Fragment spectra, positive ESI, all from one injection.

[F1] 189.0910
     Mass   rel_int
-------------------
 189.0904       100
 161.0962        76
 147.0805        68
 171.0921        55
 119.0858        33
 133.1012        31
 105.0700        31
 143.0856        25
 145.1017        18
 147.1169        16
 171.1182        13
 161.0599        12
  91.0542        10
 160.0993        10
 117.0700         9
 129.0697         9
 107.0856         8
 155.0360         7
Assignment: Ion formula C12H13O2+; adduct and structure open. Retention time: 335 s.
Peak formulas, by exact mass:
  91.0542: C7H7+ (loss of C5H6O2)
  105.0700: C8H9+ (loss of C4H4O2)
  107.0856: C8H11+ (loss of C4H2O2)
  117.0700: C9H9+ (loss of C3H4O2)
  119.0858: C9H11+ (loss of C3H2O2)
  129.0697: C10H9+ (loss of C2H4O2)
  133.1012: C10H13+ (loss of C2O2)
  143.0856: C11H11+ (loss of CH2O2)
  145.1017: C11H13+ (loss of CO2)
  147.0805: C10H11O+ (loss of C2H2O)
  161.0599: C10H9O2+ (loss of C2H4)
  161.0962: C11H13O+ (loss of CO)
  189.0904: C12H13O2+ precursor

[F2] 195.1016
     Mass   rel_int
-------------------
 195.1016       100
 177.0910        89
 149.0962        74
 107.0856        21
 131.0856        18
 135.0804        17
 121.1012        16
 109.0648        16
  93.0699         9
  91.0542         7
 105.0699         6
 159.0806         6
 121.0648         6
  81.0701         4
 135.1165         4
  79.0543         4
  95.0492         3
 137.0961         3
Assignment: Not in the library, but it fragments like Terrecyclic Acid (C=C1C(=O)CC2C3CCC(C(=O)O)C12CC3(C)C) offset by -54.0470 = -C4H6. Formula C11H14O3, [M+H]+. The formula is firmer than the structure. Retention time: 330 s.
Peak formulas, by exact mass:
  79.0543: C6H7+
  81.0701: C6H9+
  91.0542: C7H7+
  93.0699: C7H9+
  105.0699: C8H9+ (loss of C3H6O3)
  107.0856: C8H11+ (loss of C3H4O3)
  109.0648: C7H9O+ (loss of C4H6O2)
  121.0648: C8H9O+ (loss of C3H6O2)
  121.1012: C9H13+ (loss of C2H2O3)
  131.0856: C10H11+ (loss of CH2O2 + H2O)
  135.0804: C9H11O+ (loss of C2H4O2)
  149.0962: C10H13O+ (loss of CH2O2)
  159.0806: C11H11O+ (loss of 2 H2O)
  177.0910: C11H13O2+ (loss of H2O)
  195.1016: C11H15O3+ precursor

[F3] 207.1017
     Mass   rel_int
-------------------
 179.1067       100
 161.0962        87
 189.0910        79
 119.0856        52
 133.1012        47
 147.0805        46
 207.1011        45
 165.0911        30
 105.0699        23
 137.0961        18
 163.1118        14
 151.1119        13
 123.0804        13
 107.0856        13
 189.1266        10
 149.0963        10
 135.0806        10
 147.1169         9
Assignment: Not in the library, but it fragments like Terrecyclic Acid (C=C1C(=O)CC2C3CCC(C(=O)O)C12CC3(C)C) offset by -42.0470 = -C3H6. Likely C12H14O3, observed as [M+H]+. Treat the relationship as a lead only. Retention time: 335 s.
Peak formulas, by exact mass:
  105.0699: C8H9+
  107.0856: C8H11+
  119.0856: C9H11+ (loss of C3H4O3)
  133.1012: C10H13+ (loss of C2H2O3)
  135.0806: C9H11O+ (loss of C3H4O2)
  147.0805: C10H11O+ (loss of C2H4O2)
  161.0962: C11H13O+ (loss of CH2O2)
  165.0911: C10H13O2+ (loss of C2H2O)
  179.1067: C11H15O2+ (loss of CO)
  189.0910: C12H13O2+ (loss of H2O)
  207.1011: C12H15O3+ precursor

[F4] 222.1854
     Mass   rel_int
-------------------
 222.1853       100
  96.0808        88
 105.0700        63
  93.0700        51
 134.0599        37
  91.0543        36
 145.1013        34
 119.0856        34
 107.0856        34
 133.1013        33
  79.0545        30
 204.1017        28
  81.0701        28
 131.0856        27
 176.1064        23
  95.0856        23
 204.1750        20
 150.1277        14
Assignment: Ion formula C14H24NO+; adduct and structure open. Retention time: 316 s.
Peak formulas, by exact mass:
  79.0545: C6H7+
  81.0701: C6H9+
  91.0543: C7H7+
  93.0700: C7H9+
  95.0856: C7H11+
  96.0808: C6H10N+
  105.0700: C8H9+
  107.0856: C8H11+
  119.0856: C9H11+
  133.1013: C10H13+ (loss of C4H11NO)
  145.1013: C11H13+ (loss of C3H11NO)
  150.1277: C10H16N+ (loss of C4H8O)
  204.1750: C14H22N+ (loss of H2O)
  222.1853: C14H24NO+ precursor

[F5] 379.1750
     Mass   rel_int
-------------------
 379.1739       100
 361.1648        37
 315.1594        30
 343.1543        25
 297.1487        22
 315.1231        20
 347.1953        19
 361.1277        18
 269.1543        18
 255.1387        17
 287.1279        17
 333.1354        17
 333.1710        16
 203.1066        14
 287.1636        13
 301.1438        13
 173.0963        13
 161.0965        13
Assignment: C20H27O7+; most likely C20H26O7 as [M+H]+. No structure assigned. Retention time: 320 s.
Peak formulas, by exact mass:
  161.0965: C11H13O+
  173.0963: C12H13O+
  203.1066: C13H15O2+
  255.1387: C17H19O2+
  269.1543: C18H21O2+
  287.1279: C17H19O4+ (loss of C3H8O3)
  287.1636: C18H23O3+ (loss of C2H4O4)
  297.1487: C19H21O3+ (loss of CH6O4)
  301.1438: C18H21O4+ (loss of C2H6O3)
  315.1231: C18H19O5+ (loss of C2H8O2)
  315.1594: C19H23O4+ (loss of CH2O2 + H2O)
  333.1710: C19H25O5+ (loss of CH2O2)
  343.1543: C20H23O5+ (loss of 2 H2O)
  361.1648: C20H25O6+ (loss of H2O)
  379.1739: C20H27O7+ precursor

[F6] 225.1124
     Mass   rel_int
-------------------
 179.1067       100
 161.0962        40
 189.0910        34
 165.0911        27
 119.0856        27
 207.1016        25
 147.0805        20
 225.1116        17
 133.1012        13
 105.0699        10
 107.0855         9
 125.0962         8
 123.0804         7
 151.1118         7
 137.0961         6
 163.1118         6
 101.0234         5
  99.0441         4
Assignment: Ion formula C12H17O4+; adduct and structure open. Retention time: 334 s.
Peak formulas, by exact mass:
  99.0441: C5H7O2+
  101.0234: C4H5O3+
  105.0699: C8H9+
  107.0855: C8H11+
  119.0856: C9H11+
  125.0962: C8H13O+
  133.1012: C10H13+ (loss of C2H4O4)
  137.0961: C9H13O+ (loss of C3H4O3)
  147.0805: C10H11O+ (loss of C2H6O3)
  151.1118: C10H15O+ (loss of C2H2O3)
  161.0962: C11H13O+ (loss of CH2O2 + H2O)
  163.1118: C11H15O+ (loss of CH2O3)
  165.0911: C10H13O2+ (loss of C2H4O2)
  179.1067: C11H15O2+ (loss of CH2O2)
  189.0910: C12H13O2+ (loss of 2 H2O)
  207.1016: C12H15O3+ (loss of H2O)
  225.1116: C12H17O4+ precursor

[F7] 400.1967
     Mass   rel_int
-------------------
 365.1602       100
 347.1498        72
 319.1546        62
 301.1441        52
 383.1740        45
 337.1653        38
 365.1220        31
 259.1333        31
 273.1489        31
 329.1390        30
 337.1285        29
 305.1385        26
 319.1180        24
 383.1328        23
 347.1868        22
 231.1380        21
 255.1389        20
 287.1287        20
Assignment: C19H30NO8+; most likely C19H26O8 as [M+NH4]+. No structure assigned. Retention time: 332 s.
Peak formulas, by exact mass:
  231.1380: C15H19O2+
  255.1389: C17H19O2+
  259.1333: C16H19O3+
  273.1489: C17H21O3+
  287.1287: C17H19O4+
  301.1441: C18H21O4+ (loss of CH9NO4)
  305.1385: C17H21O5+ (loss of C2H9NO3)
  319.1180: C17H19O6+ (loss of C2H11NO2)
  319.1546: C18H23O5+ (loss of CH7NO3)
  329.1390: C19H21O5+ (loss of H9NO3)
  337.1285: C17H21O7+ (loss of C2H9NO)
  337.1653: C18H25O6+ (loss of CH5NO2)
  347.1498: C19H23O6+ (loss of 2 H2O + NH3)
  365.1602: C19H25O7+ (loss of H2O + NH3)

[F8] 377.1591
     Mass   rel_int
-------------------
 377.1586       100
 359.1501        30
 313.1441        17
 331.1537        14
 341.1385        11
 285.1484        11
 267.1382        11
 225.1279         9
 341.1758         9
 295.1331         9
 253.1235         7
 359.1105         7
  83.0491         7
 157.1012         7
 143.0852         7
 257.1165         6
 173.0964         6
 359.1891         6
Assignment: Ion formula C20H25O7+; adduct and structure open. Retention time: 321 s.
Peak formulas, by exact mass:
  83.0491: C5H7O+
  143.0852: C11H11+
  157.1012: C12H13+
  173.0964: C12H13O+
  225.1279: C16H17O+
  257.1165: C16H17O3+
  267.1382: C18H19O2+
  285.1484: C18H21O3+ (loss of C2H4O4)
  295.1331: C19H19O3+ (loss of CH6O4)
  313.1441: C19H21O4+ (loss of CH2O2 + H2O)
  331.1537: C19H23O5+ (loss of CH2O2)
  341.1385: C20H21O5+ (loss of 2 H2O)
  359.1501: C20H23O6+ (loss of H2O)
  377.1586: C20H25O7+ precursor

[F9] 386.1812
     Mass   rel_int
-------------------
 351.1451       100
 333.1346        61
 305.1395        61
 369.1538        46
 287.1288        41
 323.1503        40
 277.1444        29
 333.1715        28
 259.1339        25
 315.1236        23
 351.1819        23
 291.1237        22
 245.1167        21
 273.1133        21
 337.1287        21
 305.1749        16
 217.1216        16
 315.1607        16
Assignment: C18H28NO8+; most likely C18H24O8 as [M+NH4]+. No structure assigned. Retention time: 317 s.
Peak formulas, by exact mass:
  217.1216: C14H17O2+
  245.1167: C15H17O3+
  259.1339: C16H19O3+
  273.1133: C16H17O4+
  277.1444: C16H21O4+
  287.1288: C17H19O4+ (loss of CH9NO4)
  291.1237: C16H19O5+ (loss of C2H9NO3)
  305.1395: C17H21O5+ (loss of CH7NO3)
  315.1236: C18H19O5+ (loss of H9NO3)
  333.1346: C18H21O6+ (loss of 2 H2O + NH3)
  337.1287: C17H21O7+ (loss of CH7NO)
  351.1451: C18H23O7+ (loss of H2O + NH3)
  369.1538: C18H25O8+ (loss of NH3)

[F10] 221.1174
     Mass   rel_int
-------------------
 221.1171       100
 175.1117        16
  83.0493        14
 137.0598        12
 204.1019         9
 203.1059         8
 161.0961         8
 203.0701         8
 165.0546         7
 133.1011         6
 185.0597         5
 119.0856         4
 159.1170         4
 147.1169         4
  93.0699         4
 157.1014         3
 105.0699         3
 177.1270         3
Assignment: Ion formula C13H17O3+; adduct and structure open. Retention time: 330 s.
Peak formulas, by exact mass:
  83.0493: C5H7O+
  93.0699: C7H9+
  105.0699: C8H9+
  119.0856: C9H11+
  133.1011: C10H13+ (loss of C3H4O3)
  137.0598: C8H9O2+ (loss of C5H8O)
  147.1169: C11H15+ (loss of C2H2O3)
  157.1014: C12H13+ (loss of CH2O2 + H2O)
  159.1170: C12H15+ (loss of CH2O3)
  161.0961: C11H13O+ (loss of C2H4O2)
  165.0546: C9H9O3+ (loss of C4H8)
  175.1117: C12H15O+ (loss of CH2O2)
  177.1270: C12H17O+ (loss of CO2)
  203.1059: C13H15O2+ (loss of H2O)
  221.1171: C13H17O3+ precursor

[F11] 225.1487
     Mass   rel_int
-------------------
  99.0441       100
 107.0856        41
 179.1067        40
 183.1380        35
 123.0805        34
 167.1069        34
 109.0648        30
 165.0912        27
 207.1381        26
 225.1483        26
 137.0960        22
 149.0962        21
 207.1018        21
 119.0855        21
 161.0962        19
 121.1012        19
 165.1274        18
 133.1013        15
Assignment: C13H21O3+; most likely C13H20O3 as [M+H]+. No structure assigned. Retention time: 316 s.
Peak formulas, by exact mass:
  99.0441: C5H7O2+
  107.0856: C8H11+
  109.0648: C7H9O+
  119.0855: C9H11+
  121.1012: C9H13+
  133.1013: C10H13+ (loss of C3H8O3)
  137.0960: C9H13O+ (loss of C4H8O2)
  149.0962: C10H13O+ (loss of C3H8O2)
  161.0962: C11H13O+ (loss of C2H8O2)
  165.0912: C10H13O2+ (loss of C3H8O)
  165.1274: C11H17O+ (loss of C2H4O2)
  167.1069: C10H15O2+ (loss of C3H6O)
  179.1067: C11H15O2+ (loss of C2H6O)
  183.1380: C11H19O2+ (loss of C2H2O)
  207.1381: C13H19O2+ (loss of H2O)
  225.1483: C13H21O3+ precursor

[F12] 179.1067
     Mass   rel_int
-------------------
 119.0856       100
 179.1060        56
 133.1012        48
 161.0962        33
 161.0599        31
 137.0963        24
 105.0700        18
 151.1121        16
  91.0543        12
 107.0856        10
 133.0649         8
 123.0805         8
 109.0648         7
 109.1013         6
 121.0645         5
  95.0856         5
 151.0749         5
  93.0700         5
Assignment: Ion formula C11H15O2+; adduct and structure open. Retention time: 335 s.
Peak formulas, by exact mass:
  91.0543: C7H7+ (loss of C4H8O2)
  93.0700: C7H9+ (loss of C4H6O2)
  95.0856: C7H11+ (loss of C4H4O2)
  105.0700: C8H9+ (loss of C3H6O2)
  107.0856: C8H11+ (loss of C3H4O2)
  109.0648: C7H9O+ (loss of C4H6O)
  109.1013: C8H13+ (loss of C3H2O2)
  119.0856: C9H11+ (loss of C2H4O2)
  121.0645: C8H9O+ (loss of C3H6O)
  133.0649: C9H9O+ (loss of C2H6O)
  133.1012: C10H13+ (loss of CH2O2)
  137.0963: C9H13O+ (loss of C2H2O)
  151.0749: C9H11O2+ (loss of C2H4)
  151.1121: C10H15O+ (loss of CO)
  161.0962: C11H13O+ (loss of H2O)
  179.1060: C11H15O2+ precursor

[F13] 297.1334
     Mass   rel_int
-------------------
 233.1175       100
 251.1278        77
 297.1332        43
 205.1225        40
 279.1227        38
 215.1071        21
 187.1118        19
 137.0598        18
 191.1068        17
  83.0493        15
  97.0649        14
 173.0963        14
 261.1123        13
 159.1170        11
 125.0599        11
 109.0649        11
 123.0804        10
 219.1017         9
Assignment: C15H21O6+; most likely C15H20O6 as [M+H]+. No structure assigned. Retention time: 320 s.
Peak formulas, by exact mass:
  83.0493: C5H7O+
  97.0649: C6H9O+
  109.0649: C7H9O+
  125.0599: C7H9O2+
  137.0598: C8H9O2+
  159.1170: C12H15+
  173.0963: C12H13O+
  187.1118: C13H15O+
  191.1068: C12H15O2+
  205.1225: C13H17O2+ (loss of C2H4O4)
  215.1071: C14H15O2+ (loss of CH6O4)
  219.1017: C13H15O3+ (loss of C2H6O3)
  233.1175: C14H17O3+ (loss of CH2O2 + H2O)
  251.1278: C14H19O4+ (loss of CH2O2)
  261.1123: C15H17O4+ (loss of 2 H2O)
  279.1227: C15H19O5+ (loss of H2O)
  297.1332: C15H21O6+ precursor

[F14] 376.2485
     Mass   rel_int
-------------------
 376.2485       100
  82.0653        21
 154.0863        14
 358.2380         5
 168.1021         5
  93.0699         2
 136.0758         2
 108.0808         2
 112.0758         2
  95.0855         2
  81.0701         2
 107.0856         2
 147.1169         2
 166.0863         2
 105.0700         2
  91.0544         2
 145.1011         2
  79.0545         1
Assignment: Ion formula C22H34NO4+; adduct and structure open. Retention time: 342 s.
Peak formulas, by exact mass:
  79.0545: C6H7+
  81.0701: C6H9+
  82.0653: C5H8N+
  91.0544: C7H7+
  93.0699: C7H9+
  95.0855: C7H11+
  105.0700: C8H9+
  107.0856: C8H11+
  108.0808: C7H10N+
  112.0758: C6H10NO+
  136.0758: C8H10NO+
  145.1011: C11H13+
  147.1169: C11H15+
  154.0863: C8H12NO2+
  166.0863: C9H12NO2+
  168.1021: C9H14NO2+
  358.2380: C22H32NO3+ (loss of H2O)
  376.2485: C22H34NO4+ precursor

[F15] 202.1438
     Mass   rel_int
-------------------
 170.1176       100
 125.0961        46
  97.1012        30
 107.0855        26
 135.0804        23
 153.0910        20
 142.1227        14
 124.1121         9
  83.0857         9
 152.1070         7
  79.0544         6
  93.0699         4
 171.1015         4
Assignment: Ion formula C10H20NO3+; adduct and structure open. Likely class: Fatty Acyls. Retention time: 336 s.
Peak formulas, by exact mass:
  79.0544: C6H7+
  83.0857: C6H11+
  97.1012: C7H13+
  107.0855: C8H11+ (loss of C2H9NO3)
  124.1121: C8H14N+ (loss of C2H6O3)
  125.0961: C8H13O+ (loss of C2H7NO2)
  135.0804: C9H11O+ (loss of CH9NO2)
  142.1227: C8H16NO+ (loss of C2H4O2)
  152.1070: C9H14NO+ (loss of CH6O2)
  153.0910: C9H13O2+ (loss of CH7NO)
  170.1176: C9H16NO2+ (loss of CH4O)

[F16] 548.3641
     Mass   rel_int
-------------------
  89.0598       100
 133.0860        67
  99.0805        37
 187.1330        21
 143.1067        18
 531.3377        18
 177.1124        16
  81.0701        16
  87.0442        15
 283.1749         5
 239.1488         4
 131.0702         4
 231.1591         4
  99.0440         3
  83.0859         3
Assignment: C24H54NO12+; most likely C24H50O12 as [M+NH4]+. No structure assigned. Likely class: Organooxygen compounds. Retention time: 317 s.
Peak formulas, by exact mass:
  81.0701: C6H9+
  87.0442: C4H7O2+
  89.0598: C4H9O2+
  99.0805: C6H11O+
  133.0860: C6H13O3+
  143.1067: C8H15O2+
  177.1124: C8H17O4+
  187.1330: C10H19O3+
  239.1488: C10H23O6+
  283.1749: C12H27O7+
  531.3377: C24H51O12+ (loss of NH3)

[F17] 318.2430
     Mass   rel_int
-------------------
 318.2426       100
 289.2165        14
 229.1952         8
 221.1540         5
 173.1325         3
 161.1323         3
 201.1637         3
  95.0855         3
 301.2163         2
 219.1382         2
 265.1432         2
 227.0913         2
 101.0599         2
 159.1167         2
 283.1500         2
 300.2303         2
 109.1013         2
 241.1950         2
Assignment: Ion formula C20H32NO2+; adduct and structure open. Retention time: 324 s.
Peak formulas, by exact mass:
  95.0855: C7H11+
  101.0599: C5H9O2+
  109.1013: C8H13+
  159.1167: C12H15+
  161.1323: C12H17+
  173.1325: C13H17+
  201.1637: C15H21+
  219.1382: C14H19O2+ (loss of C6H13N)
  221.1540: C14H21O2+ (loss of C6H11N)
  229.1952: C17H25+ (loss of C3H7NO2)
  241.1950: C18H25+ (loss of C2H7NO2)
  289.2165: C19H29O2+ (loss of CH3N)
  301.2163: C20H29O2+ (loss of NH3)
  318.2426: C20H32NO2+ precursor

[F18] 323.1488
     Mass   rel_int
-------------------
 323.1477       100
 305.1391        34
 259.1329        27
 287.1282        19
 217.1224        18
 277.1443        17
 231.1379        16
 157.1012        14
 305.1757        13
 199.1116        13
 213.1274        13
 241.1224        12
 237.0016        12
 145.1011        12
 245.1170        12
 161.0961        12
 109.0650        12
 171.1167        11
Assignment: Ion formula C17H23O6+; adduct and structure open. Retention time: 319 s.
Peak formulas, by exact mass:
  109.0650: C7H9O+
  145.1011: C11H13+
  157.1012: C12H13+
  161.0961: C11H13O+
  171.1167: C13H15+
  199.1116: C14H15O+
  213.1274: C15H17O+
  217.1224: C14H17O2+
  231.1379: C15H19O2+ (loss of C2H4O4)
  241.1224: C16H17O2+ (loss of CH6O4)
  245.1170: C15H17O3+ (loss of C2H6O3)
  259.1329: C16H19O3+ (loss of CH2O2 + H2O)
  277.1443: C16H21O4+ (loss of CH2O2)
  287.1282: C17H19O4+ (loss of 2 H2O)
  305.1391: C17H21O5+ (loss of H2O)
  323.1477: C17H23O6+ precursor

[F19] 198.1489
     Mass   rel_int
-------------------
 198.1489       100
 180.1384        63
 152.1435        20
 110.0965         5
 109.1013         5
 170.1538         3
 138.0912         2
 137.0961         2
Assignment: Ion formula C11H20NO2+; adduct and structure open. Retention time: 332 s.
Peak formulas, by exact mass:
  109.1013: C8H13+ (loss of C3H7NO2)
  110.0965: C7H12N+ (loss of C4H8O2)
  152.1435: C10H18N+ (loss of CH2O2)
  170.1538: C10H20NO+ (loss of CO)
  180.1384: C11H18NO+ (loss of H2O)
  198.1489: C11H20NO2+ precursor

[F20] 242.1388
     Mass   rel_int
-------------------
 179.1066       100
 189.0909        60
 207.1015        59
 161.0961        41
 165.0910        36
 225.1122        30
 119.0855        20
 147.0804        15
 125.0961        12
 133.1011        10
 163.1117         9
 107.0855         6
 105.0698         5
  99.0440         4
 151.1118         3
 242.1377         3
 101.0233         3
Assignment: Ion formula C12H20NO4+; adduct and structure open. Retention time: 333 s.
Peak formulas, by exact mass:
  105.0698: C8H9+
  107.0855: C8H11+
  119.0855: C9H11+
  125.0961: C8H13O+
  133.1011: C10H13+
  147.0804: C10H11O+ (loss of C2H9NO3)
  161.0961: C11H13O+ (loss of CH7NO3)
  163.1117: C11H15O+ (loss of CH5NO3)
  165.0910: C10H13O2+ (loss of C2H7NO2)
  179.1066: C11H15O2+ (loss of CH5NO2)
  189.0909: C12H13O2+ (loss of 2 H2O + NH3)
  207.1015: C12H15O3+ (loss of H2O + NH3)
  225.1122: C12H17O4+ (loss of NH3)
  242.1377: C12H20NO4+ precursor

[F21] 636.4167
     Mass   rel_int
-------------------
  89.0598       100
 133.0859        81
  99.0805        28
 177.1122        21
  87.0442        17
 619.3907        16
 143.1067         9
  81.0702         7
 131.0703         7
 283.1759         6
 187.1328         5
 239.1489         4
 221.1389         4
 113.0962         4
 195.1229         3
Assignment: C28H62NO14+; most likely C28H58O14 as [M+NH4]+. No structure assigned. Retention time: 331 s.
Peak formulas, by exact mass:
  81.0702: C6H9+
  87.0442: C4H7O2+
  89.0598: C4H9O2+
  99.0805: C6H11O+
  131.0703: C6H11O3+
  133.0859: C6H13O3+
  143.1067: C8H15O2+
  177.1122: C8H17O4+
  187.1328: C10H19O3+
  239.1489: C10H23O6+
  283.1759: C12H27O7+
  619.3907: C28H59O14+ (loss of NH3)

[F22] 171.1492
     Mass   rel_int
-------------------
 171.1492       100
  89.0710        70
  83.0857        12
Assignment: C9H19N2O+; most likely C9H18N2O as [M+H]+. No structure assigned. Retention time: 336 s.
Ranked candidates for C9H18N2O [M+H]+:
  2-amino-N-cyclohexylpropanamide, CC(N)C(=O)NC1CCCCC1, p=0.08
  2-(methylamino)-N-(1-methylcyclopentyl)acetamide, CNCC(=O)NC1(C)CCCC1, p=0.04
  1-Cyclohexyl-3-ethylurea, CCNC(=O)NC1CCCCC1, p=0.04
  other, p=0.84
Peak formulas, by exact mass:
  83.0857: C6H11+ (loss of C3H8N2O)
  89.0710: C3H9N2O+ (loss of C6H10)
  171.1492: C9H19N2O+ precursor

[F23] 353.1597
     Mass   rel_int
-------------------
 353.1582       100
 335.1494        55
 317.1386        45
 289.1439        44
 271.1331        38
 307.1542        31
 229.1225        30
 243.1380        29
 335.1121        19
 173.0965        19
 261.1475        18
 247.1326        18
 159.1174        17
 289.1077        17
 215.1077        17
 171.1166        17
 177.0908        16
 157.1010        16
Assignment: Ion formula C18H25O7+; adduct and structure open. Retention time: 318 s.
Peak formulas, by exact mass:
  157.1010: C12H13+
  159.1174: C12H15+
  171.1166: C13H15+
  173.0965: C12H13O+
  177.0908: C11H13O2+
  215.1077: C14H15O2+
  229.1225: C15H17O2+
  243.1380: C16H19O2+
  247.1326: C15H19O3+
  271.1331: C17H19O3+ (loss of CH6O4)
  289.1077: C16H17O5+ (loss of C2H8O2)
  289.1439: C17H21O4+ (loss of CH2O2 + H2O)
  307.1542: C17H23O5+ (loss of CH2O2)
  317.1386: C18H21O5+ (loss of 2 H2O)
  335.1494: C18H23O6+ (loss of H2O)
  353.1582: C18H25O7+ precursor

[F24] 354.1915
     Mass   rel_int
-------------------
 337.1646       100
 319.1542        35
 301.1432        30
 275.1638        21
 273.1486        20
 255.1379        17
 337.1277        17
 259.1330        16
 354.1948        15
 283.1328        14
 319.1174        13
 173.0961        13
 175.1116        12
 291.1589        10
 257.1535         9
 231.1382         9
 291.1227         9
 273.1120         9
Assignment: C18H28NO6+; most likely C18H24O6 as [M+NH4]+. No structure assigned. Retention time: 322 s.
Peak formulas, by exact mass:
  173.0961: C12H13O+
  175.1116: C12H15O+
  231.1382: C15H19O2+
  255.1379: C17H19O2+ (loss of CH9NO4)
  257.1535: C17H21O2+ (loss of CH7NO4)
  259.1330: C16H19O3+ (loss of C2H9NO3)
  273.1120: C16H17O4+ (loss of C2H11NO2)
  273.1486: C17H21O3+ (loss of CH7NO3)
  275.1638: C17H23O3+ (loss of CH5NO3)
  283.1328: C18H19O3+ (loss of H9NO3)
  291.1227: C16H19O5+ (loss of C2H9NO)
  291.1589: C17H23O4+ (loss of CH5NO2)
  301.1432: C18H21O4+ (loss of 2 H2O + NH3)
  319.1542: C18H23O5+ (loss of H2O + NH3)
  337.1646: C18H25O6+ (loss of NH3)
  354.1948: C18H28NO6+ precursor

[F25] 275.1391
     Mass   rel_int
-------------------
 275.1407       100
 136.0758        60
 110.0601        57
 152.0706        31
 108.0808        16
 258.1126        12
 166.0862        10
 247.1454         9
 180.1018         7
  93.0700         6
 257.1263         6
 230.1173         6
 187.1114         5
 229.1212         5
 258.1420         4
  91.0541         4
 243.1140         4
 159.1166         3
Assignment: Ion formula C15H19N2O3+; adduct and structure open. Retention time: 324 s.
Peak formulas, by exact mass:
  91.0541: C7H7+
  93.0700: C7H9+
  108.0808: C7H10N+
  110.0601: C6H8NO+
  136.0758: C8H10NO+
  152.0706: C8H10NO2+
  159.1166: C12H15+
  166.0862: C9H12NO2+
  180.1018: C10H14NO2+ (loss of C5H5NO)
  187.1114: C13H15O+ (loss of C2H4N2O2)
  230.1173: C14H16NO2+ (loss of CH3NO)
  258.1126: C15H16NO3+ (loss of NH3)
  275.1407: C15H19N2O3+ precursor

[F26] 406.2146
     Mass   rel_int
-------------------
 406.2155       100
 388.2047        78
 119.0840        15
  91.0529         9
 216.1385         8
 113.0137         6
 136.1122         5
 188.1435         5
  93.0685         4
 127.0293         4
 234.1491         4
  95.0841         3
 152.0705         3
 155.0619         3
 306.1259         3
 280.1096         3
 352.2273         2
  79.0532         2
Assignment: C23H33ClNO3+; most likely C23H32ClNO3 as [M+H]+. No structure assigned. Retention time: 333 s.
Ranked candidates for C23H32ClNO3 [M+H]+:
  halichlorine, CC1C=CC(O)C=C(Cl)CCOC(=O)C2=CCC3CCCC4(CCCC14)N3C2, p=0.19
  other, p=0.81
Peak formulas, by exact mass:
  136.1122: C9H14N+
  188.1435: C13H18N+
  216.1385: C14H18NO+
  234.1491: C14H20NO2+
  388.2047: C23H31ClNO2+ (loss of H2O)
  406.2155: C23H33ClNO3+ precursor

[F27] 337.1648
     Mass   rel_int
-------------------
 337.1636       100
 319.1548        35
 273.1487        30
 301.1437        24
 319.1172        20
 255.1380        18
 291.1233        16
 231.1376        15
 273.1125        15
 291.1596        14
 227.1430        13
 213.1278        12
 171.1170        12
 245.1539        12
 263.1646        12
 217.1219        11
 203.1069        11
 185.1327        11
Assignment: Ion formula C18H25O6+; adduct and structure open. Retention time: 325 s.
Peak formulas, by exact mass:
  171.1170: C13H15+
  185.1327: C14H17+
  203.1069: C13H15O2+
  213.1278: C15H17O+
  217.1219: C14H17O2+
  227.1430: C16H19O+
  231.1376: C15H19O2+
  245.1539: C16H21O2+ (loss of C2H4O4)
  255.1380: C17H19O2+ (loss of CH6O4)
  263.1646: C16H23O3+ (loss of C2H2O3)
  273.1125: C16H17O4+ (loss of C2H8O2)
  273.1487: C17H21O3+ (loss of CH2O2 + H2O)
  291.1233: C16H19O5+ (loss of C2H6O)
  291.1596: C17H23O4+ (loss of CH2O2)
  301.1437: C18H21O4+ (loss of 2 H2O)
  319.1548: C18H23O5+ (loss of H2O)
  337.1636: C18H25O6+ precursor

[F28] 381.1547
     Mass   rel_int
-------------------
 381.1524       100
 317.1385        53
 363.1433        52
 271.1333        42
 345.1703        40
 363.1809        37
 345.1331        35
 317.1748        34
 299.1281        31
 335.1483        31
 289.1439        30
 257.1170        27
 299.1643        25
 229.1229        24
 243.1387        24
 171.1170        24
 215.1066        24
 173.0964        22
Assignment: C19H25O8+; most likely C19H24O8 as [M+H]+. No structure assigned. Retention time: 339 s.
Peak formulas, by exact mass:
  171.1170: C13H15+
  173.0964: C12H13O+
  215.1066: C14H15O2+
  229.1229: C15H17O2+
  243.1387: C16H19O2+
  257.1170: C16H17O3+
  271.1333: C17H19O3+
  289.1439: C17H21O4+ (loss of C2H4O4)
  299.1281: C18H19O4+ (loss of CH6O4)
  317.1385: C18H21O5+ (loss of CH2O2 + H2O)
  335.1483: C18H23O6+ (loss of CH2O2)
  345.1331: C19H21O6+ (loss of 2 H2O)
  363.1433: C19H23O7+ (loss of H2O)
  381.1524: C19H25O8+ precursor

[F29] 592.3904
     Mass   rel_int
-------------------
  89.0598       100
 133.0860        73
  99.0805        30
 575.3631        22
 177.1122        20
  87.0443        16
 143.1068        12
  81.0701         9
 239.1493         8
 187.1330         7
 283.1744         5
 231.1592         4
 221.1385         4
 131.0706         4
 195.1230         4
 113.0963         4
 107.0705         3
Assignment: C26H58NO13+; most likely C26H54O13 as [M+NH4]+. No structure assigned. Likely class: Organooxygen compounds. Retention time: 324 s.
Peak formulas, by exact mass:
  81.0701: C6H9+
  87.0443: C4H7O2+
  89.0598: C4H9O2+
  99.0805: C6H11O+
  133.0860: C6H13O3+
  143.1068: C8H15O2+
  177.1122: C8H17O4+
  187.1330: C10H19O3+
  221.1385: C10H21O5+
  231.1592: C12H23O4+
  239.1493: C10H23O6+
  283.1744: C12H27O7+
  575.3631: C26H55O13+ (loss of NH3)

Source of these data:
Source given for the study: environmental samples
MS platform: Q Exactive
Material: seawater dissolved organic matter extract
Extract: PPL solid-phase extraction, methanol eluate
Setting: dark incubation experiment
Time: initial
Project: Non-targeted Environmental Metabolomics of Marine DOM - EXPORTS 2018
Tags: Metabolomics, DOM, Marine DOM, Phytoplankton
